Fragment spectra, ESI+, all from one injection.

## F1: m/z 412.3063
79.0545	65	C6H7+
81.0701	71	C6H9+
91.0543	79	C7H7+
93.0700	77	C7H9+
95.0856	76	C7H11+
105.0700	72	C8H9+
107.0856	84	C8H11+
117.0699	81	C9H9+
119.0857	77	C9H11+
121.1012	48	C9H13+
129.0700	74	C10H9+
131.0856	100	C10H11+
133.1013	60	C10H13+
143.0857	78	C11H11+
145.1013	80	C11H13+
147.0806	43	C10H11O+
149.0963	51	C10H13O+
155.0857	49	C12H11+
157.1013	92	C12H13+
159.1169	53	C12H15+
161.0963	45	C11H13O+
169.1013	65	C13H13+
171.1169	88	C13H15+
183.1170	60	C14H15+
185.1326	43	C14H17+
197.1326	51	C15H17+
199.1119	67	C14H15O+
345.2430	47	C22H33O3+ (loss of CH9NO2)
Result: Composition C23H42NO5+; not identified further. Confidence 0.91. Retention 10.0 min.

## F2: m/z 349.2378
79.0545	18	C6H7+
81.0701	29	C6H9+
87.0806	100	C5H11O+
91.0543	32	C7H7+
93.0700	21	C7H9+
97.0649	20	C6H9O+
105.0700	22	C8H9+
107.0856	14	C8H11+
109.0649	15	C7H9O+
117.0700	50	C9H9+
119.0856	24	C9H11+
129.0699	19	C10H9+
131.0856	26	C10H11+
133.1012	22	C10H13+
135.0805	16	C9H11O+
141.0699	19	C11H9+
143.0857	18	C11H11+
145.0649	30	C10H9O+
145.1013	19	C11H13+
155.0856	14	C12H11+ (loss of C9H22O4)
157.1013	25	C12H13+ (loss of C9H20O4)
159.1170	18	C12H15+ (loss of C9H18O4)
169.1013	26	C13H13+ (loss of C8H20O4)
183.1169	27	C14H15+ (loss of C7H18O4)
187.1119	17	C13H15O+ (loss of C8H18O3)
201.1275	19	C14H17O+ (loss of C7H16O3)
211.1121	13
229.1227	15
Result: C21H33O4+; most likely C21H32O4 as [M+H]+. No structure assigned. Confidence 0.88. Retention 10.0 min.

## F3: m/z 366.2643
79.0544	26	C6H7+
81.0701	24	C6H9+
91.0543	27	C7H7+
93.0699	30	C7H9+
95.0856	17	C7H11+
97.0648	16	C6H9O+
105.0699	27	C8H9+
107.0492	36	C7H7O+
107.0855	26	C8H11+
117.0699	25	C9H9+
119.0856	26	C9H11+
121.1012	26	C9H13+
129.0699	22	C10H9+
131.0856	34	C10H11+
133.1012	20	C10H13+
137.0961	15	C9H13O+
141.0698	15	C11H9+
143.0856	20	C11H11+
145.1012	37	C11H13+
149.0962	100	C10H13O+
157.1013	21	C12H13+
159.1169	20	C12H15+
163.1118	15	C11H15O+
169.1012	27	C13H13+ (loss of C8H23NO4)
171.1168	16	C13H15+ (loss of C8H21NO4)
183.1169	27	C14H15+ (loss of C7H21NO4)
187.1118	23	C13H15O+ (loss of C8H21NO3)
201.1273	18	C14H17O+ (loss of C7H19NO3)
Result: C21H36NO4+; most likely C21H32O4 as [M+NH4]+. No structure assigned. Confidence 0.99. Retention 10.0 min.

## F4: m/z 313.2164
79.0545	23	C6H7+
81.0701	30	C6H9+
91.0543	33	C7H7+
93.0699	27	C7H9+
95.0856	27	C7H11+
105.0699	33	C8H9+
107.0855	20	C8H11+
117.0699	32	C9H9+ (loss of C12H20O2)
119.0856	33	C9H11+ (loss of C12H18O2)
129.0699	53	C10H9+ (loss of C11H20O2)
131.0856	38	C10H11+ (loss of C11H18O2)
133.1012	29	C10H13+ (loss of C11H16O2)
143.0856	49	C11H11+ (loss of C10H18O2)
145.1013	27	C11H13+ (loss of C10H16O2)
155.0856	25	C12H11+ (loss of C9H18O2)
157.1013	48	C12H13+ (loss of C9H16O2)
169.1013	40	C13H13+ (loss of C8H16O2)
171.1169	48	C13H15+ (loss of C8H14O2)
183.1169	37	C14H15+ (loss of C7H14O2)
185.1325	31	C14H17+ (loss of C7H12O2)
197.1325	35	C15H17+ (loss of C6H12O2)
211.1120	21	C15H15O+ (loss of C6H14O)
221.1334	22
239.1795	29	C18H23+ (loss of C3H6O2)
253.1587	20	C18H21O+ (loss of C3H8O)
263.1799	43	C20H23+ (loss of CH6O2)
281.1897	56	C20H25O+ (loss of CH4O)
313.2164	100	precursor
Result: Composition C21H29O2+; not identified further. Confidence 1.00. Retention 10.0 min.

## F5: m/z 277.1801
79.0544	28	C6H7+ (loss of C11H18O3)
81.0701	24	C6H9+ (loss of C11H16O3)
91.0543	59	C7H7+ (loss of C10H18O3)
93.0699	37	C7H9+ (loss of C10H16O3)
95.0856	42	C7H11+ (loss of C10H14O3)
97.0649	27	C6H9O+ (loss of C11H16O2)
105.0699	29	C8H9+ (loss of C9H16O3)
107.0856	27	C8H11+ (loss of C9H14O3)
111.0441	18	C6H7O2+ (loss of C11H18O)
117.0699	29	C9H9+ (loss of C8H16O3)
119.0856	60	C9H11+ (loss of C8H14O3)
121.0648	67	C8H9O+ (loss of C9H16O2)
129.0699	15	C10H9+ (loss of C7H16O3)
131.0856	37	C10H11+ (loss of C7H14O3)
133.1012	54	C10H13+ (loss of C7H12O3)
135.0804	34	C9H11O+ (loss of C8H14O2)
143.0856	35	C11H11+ (loss of C6H14O3)
147.0805	59	C10H11O+ (loss of C7H14O2)
149.0962	21	C10H13O+ (loss of C7H12O2)
157.1013	25	C12H13+ (loss of C5H12O3)
159.1169	18	C12H15+ (loss of C5H10O3)
161.0962	100	C11H13O+ (loss of C6H12O2)
177.1274	37	C12H17O+ (loss of C5H8O2)
185.1324	15	C14H17+ (loss of C3H8O3)
199.1481	21	C15H19+ (loss of C2H6O3)
217.1589	14	C15H21O+ (loss of C2H4O2)
227.1431	24	C16H19O+ (loss of CH6O2)
245.1537	21	C16H21O2+ (loss of CH4O)
Result: Composition C17H25O3+; not identified further. May be an in-source fragment. Confidence 1.00. Retention 10.1 min.

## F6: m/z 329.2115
79.0545	16	C6H7+
81.0701	28	C6H9+
91.0544	19	C7H7+
93.0700	21	C7H9+
95.0857	25	C7H11+
105.0699	21	C8H9+
107.0857	18	C8H11+
117.0547	100	C5H9O3+
119.0857	22	C9H11+
121.1012	18	C9H13+
131.0856	19	C10H11+ (loss of C11H18O3)
133.1013	19	C10H13+ (loss of C11H16O3)
143.0857	19	C11H11+ (loss of C10H18O3)
145.1014	16	C11H13+ (loss of C10H16O3)
157.1015	16	C12H13+ (loss of C9H16O3)
161.0964	19	C11H13O+ (loss of C10H16O2)
169.1012	15	C13H13+ (loss of C8H16O3)
195.1169	17	C15H15+ (loss of C6H14O3)
209.1330	17	C16H17+ (loss of C5H12O3)
213.1279	16	C15H17O+ (loss of C6H12O2)
230.1623	24
237.1281	15
269.1543	24	C18H21O2+ (loss of C3H8O)
279.1749	20	C20H23O+ (loss of CH6O2)
297.1491	15
297.1855	26	C20H25O2+ (loss of CH4O)
311.2013	15	C21H27O2+ (loss of H2O)
329.2119	59	precursor
Result: Composition C21H29O3+; not identified further. Confidence 1.00. Retention 10.1 min.

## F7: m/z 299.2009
81.0701	15	C6H9+
91.0544	13	C7H7+
93.0700	13	C7H9+
95.0856	14	C7H11+
105.0700	14	C8H9+ (loss of C12H18O2)
107.0856	12	C8H11+ (loss of C12H16O2)
117.0699	16	C9H9+ (loss of C11H18O2)
119.0857	13	C9H11+ (loss of C11H16O2)
129.0700	17	C10H9+ (loss of C10H18O2)
131.0857	19	C10H11+ (loss of C10H16O2)
133.1013	13	C10H13+ (loss of C10H14O2)
143.0857	17	C11H11+ (loss of C9H16O2)
145.1013	16	C11H13+ (loss of C9H14O2)
157.1014	20	C12H13+ (loss of C8H14O2)
169.1013	19	C13H13+ (loss of C7H14O2)
171.1170	19	C13H15+ (loss of C7H12O2)
183.1171	20	C14H15+ (loss of C6H12O2)
185.0964	15	C13H13O+ (loss of C7H14O)
185.1327	13	C14H17+ (loss of C6H10O2)
187.1119	13	C13H15O+ (loss of C7H12O)
197.1327	16	C15H17+ (loss of C5H10O2)
211.1122	14	C15H15O+ (loss of C5H12O)
229.1227	17	C15H17O2+ (loss of C5H10)
239.1434	15	C17H19O+ (loss of C3H8O)
253.1953	14	C19H25+ (loss of CH2O2)
263.1795	13	C20H23+ (loss of 2 H2O)
281.1897	28	C20H25O+ (loss of H2O)
299.2009	100	precursor
Result: Composition C20H27O2+; not identified further. Confidence 1.00. Retention 10.1 min.

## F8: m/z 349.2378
79.0545	52	C6H7+
81.0701	61	C6H9+
91.0543	85	C7H7+
93.0700	79	C7H9+
95.0856	52	C7H11+
99.0441	36	C5H7O2+
101.0599	64	C5H9O2+
105.0700	61	C8H9+
107.0856	50	C8H11+
117.0700	100	C9H9+
119.0857	68	C9H11+
121.1013	40	C9H13+
129.0547	50	C6H9O3+
129.0700	64	C10H9+
131.0856	98	C10H11+
133.1013	60	C10H13+
141.0700	35	C11H9+
143.0856	59	C11H11+
145.1013	65	C11H13+
157.1014	52	C12H13+ (loss of C9H20O4)
159.1170	45	C12H15+ (loss of C9H18O4)
161.0960	37	C11H13O+ (loss of C10H20O3)
169.1013	54	C13H13+ (loss of C8H20O4)
171.1169	45	C13H15+ (loss of C8H18O4)
173.1327	39	C13H17+ (loss of C8H16O4)
183.1170	48	C14H15+ (loss of C7H18O4)
187.1481	35	C14H19+ (loss of C7H14O4)
197.1326	38
Result: C21H33O4+; most likely C21H32O4 as [M+H]+. No structure assigned. Confidence 0.85. Retention 10.1 min.

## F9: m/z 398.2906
79.0545	55	C6H7+
81.0701	83	C6H9+
91.0543	85	C7H7+
93.0700	78	C7H9+
95.0856	71	C7H11+
105.0700	72	C8H9+
107.0857	59	C8H11+
117.0699	75	C9H9+
119.0857	87	C9H11+
121.1013	54	C9H13+
129.0700	63	C10H9+
131.0856	84	C10H11+
133.1013	100	C10H13+
135.0806	49	C9H11O+
143.0857	62	C11H11+
145.1013	78	C11H13+
149.0963	44	C10H13O+
157.1013	66	C12H13+
159.1170	59	C12H15+
161.0963	90	C11H13O+
169.1012	62	C13H13+
171.1168	54	C13H15+
173.1324	47	C13H17+
175.1122	44	C12H15O+
183.1170	72	C14H15+
187.1120	45	C13H15O+
201.1276	59	C14H17O+ (loss of C8H23NO4)
331.2271	44	C21H31O3+ (loss of CH9NO2)
Result: Composition C22H40NO5+; not identified further. Confidence 1.00. Retention 10.1 min.

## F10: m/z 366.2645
79.0545	80	C6H7+
81.0701	90	C6H9+
91.0543	87	C7H7+
93.0700	100	C7H9+
95.0856	74	C7H11+
105.0700	84	C8H9+
107.0856	72	C8H11+
109.1013	46	C8H13+
117.0699	81	C9H9+
119.0856	91	C9H11+
121.1012	77	C9H13+
129.0699	57	C10H9+
131.0856	96	C10H11+
133.1012	77	C10H13+
137.0962	53	C9H13O+
143.0856	65	C11H11+
145.1013	94	C11H13+
147.1169	48	C11H15+
149.0963	83	C10H13O+
157.1014	64	C12H13+
159.1170	59	C12H15+
169.1013	65	C13H13+ (loss of C8H23NO4)
171.1169	59	C13H15+ (loss of C8H21NO4)
183.1170	52	C14H15+ (loss of C7H21NO4)
185.1327	42	C14H17+ (loss of C7H19NO4)
187.1119	49	C13H15O+ (loss of C8H21NO3)
299.2007	49	C20H27O2+ (loss of CH9NO2)
331.2638	45
Result: Composition C21H36NO4+; not identified further. Confidence 1.00. Retention 10.1 min.

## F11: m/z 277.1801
79.0545	46	C6H7+ (loss of C11H18O3)
81.0701	49	C6H9+ (loss of C11H16O3)
91.0543	67	C7H7+ (loss of C10H18O3)
93.0700	49	C7H9+ (loss of C10H16O3)
95.0856	40	C7H11+ (loss of C10H14O3)
97.0649	34	C6H9O+ (loss of C11H16O2)
105.0700	40	C8H9+ (loss of C9H16O3)
111.0441	92	C6H7O2+ (loss of C11H18O)
115.0755	42	C6H11O2+ (loss of C11H14O)
117.0699	66	C9H9+ (loss of C8H16O3)
119.0856	67	C9H11+ (loss of C8H14O3)
121.0648	32	C8H9O+ (loss of C9H16O2)
129.0546	31	C6H9O3+ (loss of C11H16)
129.0699	39	C10H9+ (loss of C7H16O3)
131.0856	70	C10H11+ (loss of C7H14O3)
133.1012	31	C10H13+ (loss of C7H12O3)
143.0704	37	C7H11O3+ (loss of C10H14)
143.0856	48	C11H11+ (loss of C6H14O3)
145.1013	46	C11H13+ (loss of C6H12O3)
157.1013	74	C12H13+ (loss of C5H12O3)
161.0962	50	C11H13O+ (loss of C6H12O2)
171.1169	56	C13H15+ (loss of C4H10O3)
185.1326	32	C14H17+ (loss of C3H8O3)
189.0911	36	C12H13O2+ (loss of C5H12O)
199.1482	60	C15H19+ (loss of C2H6O3)
217.1590	33	C15H21O+ (loss of C2H4O2)
245.1538	100	C16H21O2+ (loss of CH4O)
277.1804	39	precursor
Result: Composition C17H25O3+; not identified further. Confidence 1.00. Retention 10.2 min.

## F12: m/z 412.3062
79.0544	43	C6H7+
81.0701	47	C6H9+
91.0543	78	C7H7+
93.0700	51	C7H9+
95.0856	42	C7H11+
105.0700	55	C8H9+
107.0856	38	C8H11+
117.0699	100	C9H9+
119.0856	58	C9H11+
129.0699	61	C10H9+
131.0856	72	C10H11+
133.1012	52	C10H13+
141.0699	51	C11H9+
143.0856	66	C11H11+
145.1013	58	C11H13+
155.0856	40	C12H11+
157.1013	63	C12H13+
159.1170	65	C12H15+
161.0962	88	C11H13O+
169.1013	57	C13H13+
171.1168	49	C13H15+
173.1326	34	C13H17+
183.1169	79	C14H15+
185.1325	32	C14H17+
187.1118	30	C13H15O+
197.1326	36	C15H17+
201.1275	43	C14H17O+
313.2161	41	C21H29O2+ (loss of C2H13NO3)
Result: Composition C23H42NO5+; not identified further. Confidence 0.97. Retention 10.2 min.

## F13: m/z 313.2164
81.0701	26	C6H9+
91.0543	31	C7H7+
95.0856	30	C7H11+
105.0700	28	C8H9+
109.0649	42	C7H9O+
117.0699	43	C9H9+ (loss of C12H20O2)
119.0856	26	C9H11+ (loss of C12H18O2)
129.0699	62	C10H9+ (loss of C11H20O2)
131.0856	36	C10H11+ (loss of C11H18O2)
133.1012	24	C10H13+ (loss of C11H16O2)
143.0856	58	C11H11+ (loss of C10H18O2)
145.1012	25	C11H13+ (loss of C10H16O2)
155.0856	37	C12H11+ (loss of C9H18O2)
157.1013	47	C12H13+ (loss of C9H16O2)
169.1013	44	C13H13+ (loss of C8H16O2)
171.1169	45	C13H15+ (loss of C8H14O2)
183.1169	36	C14H15+ (loss of C7H14O2)
185.0964	26	C13H13O+ (loss of C8H16O)
185.1325	28	C14H17+ (loss of C7H12O2)
197.1325	35	C15H17+ (loss of C6H12O2)
199.1118	31	C14H15O+ (loss of C7H14O)
211.1121	28	C15H15O+ (loss of C6H14O)
221.1328	29
237.1640	29	C18H21+ (loss of C3H8O2)
239.1795	34	C18H23+ (loss of C3H6O2)
263.1796	54	C20H23+ (loss of CH6O2)
281.1900	100	C20H25O+ (loss of CH4O)
313.2172	78	precursor
Result: Composition C21H29O2+; not identified further. Confidence 1.00. Possibly an in-source product of F12. Retention 10.2 min.

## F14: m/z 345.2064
79.0544	26	C6H7+
81.0701	30	C6H9+
91.0543	27	C7H7+
93.0700	27	C7H9+
95.0856	21	C7H11+
101.0598	51	C5H9O2+
105.0700	27	C8H9+
107.0492	29	C7H7O+
107.0856	20	C8H11+
109.0649	100	C7H9O+
117.0699	24	C9H9+
119.0856	23	C9H11+
121.0649	27	C8H9O+
129.0548	29	C6H9O3+
129.0698	27	C10H9+
131.0856	28	C10H11+
133.1012	21	C10H13+
135.0804	20	C9H11O+
143.0857	26	C11H11+
145.1013	20	C11H13+
147.0804	20	C10H11O+ (loss of C11H18O3)
149.0962	25	C10H13O+ (loss of C11H16O3)
157.1014	24	C12H13+ (loss of C9H16O4)
171.1168	22	C13H15+ (loss of C8H14O4)
183.1170	23	C14H15+ (loss of C7H14O4)
295.1688	20	C20H23O2+ (loss of CH6O2)
313.1805	44	C20H25O3+ (loss of CH4O)
345.2065	38	precursor
Result: Composition C21H29O4+; not identified further. Confidence 1.00. Retention 10.2 min.

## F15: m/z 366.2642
79.0545	68	C6H7+
81.0701	91	C6H9+
91.0543	94	C7H7+
93.0700	86	C7H9+
95.0856	53	C7H11+
105.0700	76	C8H9+
107.0856	66	C8H11+
117.0699	94	C9H9+
119.0857	70	C9H11+
121.1012	43	C9H13+
129.0699	71	C10H9+
131.0856	100	C10H11+
133.1012	66	C10H13+
135.0805	34	C9H11O+
141.0699	56	C11H9+
143.0856	64	C11H11+
145.1013	88	C11H13+
147.1170	43	C11H15+
149.0962	34	C10H13O+
155.0857	42	C12H11+
157.1013	63	C12H13+
159.1170	57	C12H15+
161.0962	44	C11H13O+
169.1013	86	C13H13+ (loss of C8H23NO4)
171.1169	48	C13H15+ (loss of C8H21NO4)
183.1170	68	C14H15+ (loss of C7H21NO4)
187.1120	53	C13H15O+ (loss of C8H21NO3)
201.1274	37	C14H17O+ (loss of C7H19NO3)
Result: Composition C21H36NO4+; not identified further. Confidence 1.00. Retention 10.2 min.

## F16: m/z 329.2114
79.0545	41	C6H7+
81.0701	51	C6H9+
91.0543	50	C7H7+
93.0700	47	C7H9+
95.0492	98
95.0856	35	C7H11+
97.0649	30	C6H9O+
105.0700	46	C8H9+
107.0856	29	C8H11+
109.0649	48	C7H9O+
117.0700	45	C9H9+
119.0857	42	C9H11+
129.0699	36	C10H9+
131.0856	46	C10H11+ (loss of C11H18O3)
133.1013	33	C10H13+ (loss of C11H16O3)
143.0857	48	C11H11+ (loss of C10H18O3)
145.1014	60	C11H13+ (loss of C10H16O3)
157.1014	33	C12H13+ (loss of C9H16O3)
159.1170	34	C12H15+ (loss of C9H14O3)
161.0963	31	C11H13O+ (loss of C10H16O2)
169.1013	39	C13H13+ (loss of C8H16O3)
171.1171	30
187.1119	38
213.1277	31
255.1746	51	C18H23O+ (loss of C3H6O2)
279.1746	36	C20H23O+ (loss of CH6O2)
297.1851	54	C20H25O2+ (loss of CH4O)
329.2112	100	precursor
Result: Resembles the [M+H-H2O]+ spectrum of Aldosterone (CC12CCC(=O)C=C1CCC1C2C(O)CC2(C=O)C(C(=O)CO)CCC12, m/z 343.1904); the precursor differs by +H2 -O. 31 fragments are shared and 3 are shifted. Ion formula C21H29O3+. The formula is firmer than the structure. Retention 10.3 min.

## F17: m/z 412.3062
79.0545	35	C6H7+
81.0701	40	C6H9+
91.0543	64	C7H7+
93.0700	39	C7H9+
95.0856	26	C7H11+
105.0700	38	C8H9+
107.0856	22	C8H11+
117.0699	89	C9H9+
119.0856	47	C9H11+
121.0649	20	C8H9O+
129.0699	40	C10H9+
131.0856	58	C10H11+
133.1012	44	C10H13+
141.0699	29	C11H9+
143.0856	53	C11H11+
145.1013	39	C11H13+
155.0856	23	C12H11+
157.1013	40	C12H13+
159.1170	32	C12H15+
161.0962	100	C11H13O+
169.1013	31	C13H13+
171.1168	31	C13H15+
181.1012	23	C14H13+
183.1170	40	C14H15+
185.1324	21	C14H17+
197.1326	27	C15H17+
201.1275	24	C14H17O+
313.2160	21	C21H29O2+ (loss of C2H13NO3)
Result: Composition C23H42NO5+; not identified further. Confidence 0.97. Retention 10.3 min.

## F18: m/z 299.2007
81.0701	19	C6H9+
91.0543	18	C7H7+
93.0700	29	C7H9+
95.0856	24	C7H11+
105.0700	19	C8H9+ (loss of C12H18O2)
107.0857	18	C8H11+ (loss of C12H16O2)
117.0700	20	C9H9+ (loss of C11H18O2)
119.0857	22	C9H11+ (loss of C11H16O2)
121.1014	22	C9H13+ (loss of C11H14O2)
129.0700	23	C10H9+ (loss of C10H18O2)
131.0856	22	C10H11+ (loss of C10H16O2)
133.1014	23	C10H13+ (loss of C10H14O2)
143.0857	22	C11H11+ (loss of C9H16O2)
145.1013	19	C11H13+ (loss of C9H14O2)
157.1013	23	C12H13+ (loss of C8H14O2)
169.1013	19	C13H13+ (loss of C7H14O2)
171.1171	18	C13H15+ (loss of C7H12O2)
183.1170	21	C14H15+ (loss of C6H12O2)
185.0964	25	C13H13O+ (loss of C7H14O)
187.1118	16	C13H15O+ (loss of C7H12O)
197.1327	18	C15H17+ (loss of C5H10O2)
211.1122	20	C15H15O+ (loss of C5H12O)
229.1227	32	C15H17O2+ (loss of C5H10)
239.1434	16	C17H19O+ (loss of C3H8O)
249.1852	20	C16H25O2+ (loss of C4H2)
281.1897	28	C20H25O+ (loss of H2O)
285.2061	18
299.2007	100	precursor
Result: Composition C20H27O2+; not identified further. Confidence 1.00. Retention 10.4 min.

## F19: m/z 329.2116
79.0545	45	C6H7+
81.0701	84	C6H9+
91.0543	64	C7H7+
93.0700	48	C7H9+
95.0857	39	C7H11+
105.0700	61	C8H9+
107.0492	38	C7H7O+
107.0856	41	C8H11+
117.0700	48	C9H9+
119.0857	93	C9H11+
129.0700	41	C10H9+
131.0857	57	C10H11+ (loss of C11H18O3)
133.1013	47	C10H13+ (loss of C11H16O3)
135.0806	36	C9H11O+ (loss of C12H18O2)
143.0857	47	C11H11+ (loss of C10H18O3)
147.0805	42	C10H11O+ (loss of C11H18O2)
149.0963	70	C10H13O+ (loss of C11H16O2)
157.1014	40	C12H13+ (loss of C9H16O3)
161.0963	64	C11H13O+ (loss of C10H16O2)
181.1012	37	C14H13+ (loss of C7H16O3)
187.1120	39	C13H15O+ (loss of C8H14O2)
195.1170	37	C15H15+ (loss of C6H14O3)
201.1275	40	C14H17O+ (loss of C7H12O2)
213.1278	43	C15H17O+ (loss of C6H12O2)
219.1379	59	C14H19O2+ (loss of C7H10O)
279.1744	39	C20H23O+ (loss of CH6O2)
297.1838	75
329.2113	100	precursor
Result: Composition C21H29O3+; not identified further. Confidence 1.00. Retention 10.4 min.

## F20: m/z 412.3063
79.0545	51	C6H7+
81.0701	48	C6H9+
91.0543	73	C7H7+
93.0700	63	C7H9+
95.0856	32	C7H11+
97.0649	36	C6H9O+
105.0700	53	C8H9+
107.0856	38	C8H11+
117.0699	85	C9H9+
119.0856	60	C9H11+
129.0699	48	C10H9+
131.0856	73	C10H11+
133.1012	78	C10H13+
139.0755	62	C8H11O2+
141.0699	35	C11H9+
143.0856	52	C11H11+
145.1013	58	C11H13+
147.1169	31	C11H15+
157.1014	58	C12H13+
159.1170	50	C12H15+
161.0963	100	C11H13O+
169.1013	51	C13H13+
171.1169	39	C13H15+
183.1170	62	C14H15+
187.1118	34	C13H15O+
201.1275	50	C14H17O+
281.1901	31	C20H25O+ (loss of C3H17NO4)
313.2163	33	C21H29O2+ (loss of C2H13NO3)
Result: Composition C23H42NO5+; not identified further. Confidence 0.97. Retention 10.4 min.

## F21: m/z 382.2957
79.0545	46	C6H7+
81.0701	62	C6H9+
91.0543	59	C7H7+
93.0700	64	C7H9+
95.0856	53	C7H11+
105.0700	56	C8H9+
107.0857	42	C8H11+
117.0700	90	C9H9+
119.0856	66	C9H11+
121.1013	46	C9H13+
129.0700	43	C10H9+
131.0856	100	C10H11+
133.1012	60	C10H13+
143.0857	40	C11H11+
145.1013	70	C11H13+
147.1170	35	C11H15+
157.1013	42	C12H13+
159.1171	56	C12H15+
161.0963	29	C11H13O+
169.1014	35	C13H13+
171.1170	50	C13H15+
173.1327	53	C13H17+
183.1170	36	C14H15+ (loss of C8H25NO4)
185.1327	40	C14H17+ (loss of C8H23NO4)
195.1170	39	C15H15+ (loss of C7H25NO4)
199.1483	30	C15H19+ (loss of C7H21NO4)
265.1957	29	C20H25+ (loss of C2H15NO4)
315.2313	31	C21H31O2+ (loss of CH9NO2)
Result: Composition C22H40NO4+; not identified further. Confidence 0.98. Retention 10.4 min.

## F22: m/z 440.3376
79.0545	58	C6H7+
81.0702	91	C6H9+
91.0543	75	C7H7+
93.0701	78	C7H9+
95.0856	73	C7H11+
97.0650	76	C6H9O+
99.0442	100	C5H7O2+
105.0701	79	C8H9+
107.0857	100	C8H11+
109.1013	61	C8H13+
117.0700	67	C9H9+
119.0857	85	C9H11+
121.1012	78	C9H13+
131.0706	64	C6H11O3+
131.0856	81	C10H11+
133.1014	90	C10H13+
143.0858	58	C11H11+
145.1014	84	C11H13+
147.1171	63	C11H15+
157.1014	67	C12H13+
159.1170	79	C12H15+
161.0965	55	C11H13O+
169.1010	57	C13H13+
171.1169	64	C13H15+
183.1172	59	C14H15+
187.1119	57	C13H15O+
359.1862	56
391.2112	62
Result: C25H46NO5+; most likely C25H42O5 as [M+NH4]+. No structure assigned. Confidence 0.86. Retention 10.4 min.

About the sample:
Source given for the study: Ocean Environmental Samples
Acquired on: Q Exactive
Method: Q Exactive
Setting: ocean, CCE P2107 cruise
Dataset: 220420 CCEP2107JA EnvMetabOrbi
Repository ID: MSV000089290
